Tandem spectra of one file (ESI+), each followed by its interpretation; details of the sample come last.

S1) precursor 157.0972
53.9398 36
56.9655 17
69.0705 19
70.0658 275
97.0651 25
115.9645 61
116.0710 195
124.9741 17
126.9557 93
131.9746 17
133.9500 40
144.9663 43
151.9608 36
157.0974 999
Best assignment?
Composition C7H13N2O2+; not identified further. Eluted at 3.7 min.
Fragment ions: 69.0705 C5H9+ loss of C2H4N2O2; 70.0658 C4H8N+ loss of C3H5NO2; 97.0651 C6H9O+ loss of CH4N2O; 116.0710 C5H10NO2+ loss of C2H3N; 157.0974 C7H13N2O2+ (precursor)

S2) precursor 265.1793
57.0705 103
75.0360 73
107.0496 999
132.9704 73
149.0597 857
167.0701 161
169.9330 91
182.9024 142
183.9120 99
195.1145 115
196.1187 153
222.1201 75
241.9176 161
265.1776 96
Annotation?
Likely formula C16H24O3 ([M+H]+, ion C16H25O3+). Eluted at 14.0 min.
Chance of each structure for C16H24O3 [M+H]+: 0.15 CCCCCCCOC(=O)CCc1ccc(O)cc1 (in silico); 0.85 none of these
Fragment ions: 57.0705 C4H9+; 107.0496 C7H7O+; 149.0597 C9H9O2+; 167.0701 C9H11O3+ loss of C7H14

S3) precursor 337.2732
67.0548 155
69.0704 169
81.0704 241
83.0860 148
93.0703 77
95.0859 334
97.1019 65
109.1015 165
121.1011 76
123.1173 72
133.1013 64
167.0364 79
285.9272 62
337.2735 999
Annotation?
Composition C21H37O3+; not identified further. Eluted at 14.0 min.
Fragment ions: 67.0548 C5H7+; 69.0704 C5H9+; 81.0704 C6H9+; 83.0860 C6H11+; 93.0703 C7H9+; 95.0859 C7H11+; 97.1019 C7H13+; 109.1015 C8H13+; 121.1011 C9H13+; 123.1173 C9H15+; 133.1013 C10H13+; 337.2735 C21H37O3+ (precursor)

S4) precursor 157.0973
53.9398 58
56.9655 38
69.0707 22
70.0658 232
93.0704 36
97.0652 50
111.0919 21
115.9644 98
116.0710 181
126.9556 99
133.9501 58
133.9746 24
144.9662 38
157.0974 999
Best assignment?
Composition C7H13N2O2+; not identified further. Eluted at 4.1 min.
Fragment ions: 69.0707 C5H9+ loss of C2H4N2O2; 70.0658 C4H8N+ loss of C3H5NO2; 97.0652 C6H9O+ loss of CH4N2O; 111.0919 C6H11N2+ loss of CH2O2; 116.0710 C5H10NO2+ loss of C2H3N; 157.0974 C7H13N2O2+ (precursor)

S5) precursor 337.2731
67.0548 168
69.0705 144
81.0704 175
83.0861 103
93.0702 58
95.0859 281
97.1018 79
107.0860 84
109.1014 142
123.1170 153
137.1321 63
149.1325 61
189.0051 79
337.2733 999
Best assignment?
Composition C21H37O3+; not identified further. Eluted at 15.5 min.
Fragment ions: 67.0548 C5H7+; 69.0705 C5H9+; 81.0704 C6H9+; 83.0861 C6H11+; 93.0702 C7H9+; 95.0859 C7H11+; 97.1018 C7H13+; 107.0860 C8H11+; 109.1014 C8H13+; 123.1170 C9H15+; 137.1321 C10H17+; 149.1325 C11H17+; 337.2733 C21H37O3+ (precursor)

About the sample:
Instrument: Q Exactive
Run type: blank
Method: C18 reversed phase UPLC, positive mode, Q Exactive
Study: Massive Cotton pos gutcontent faeces
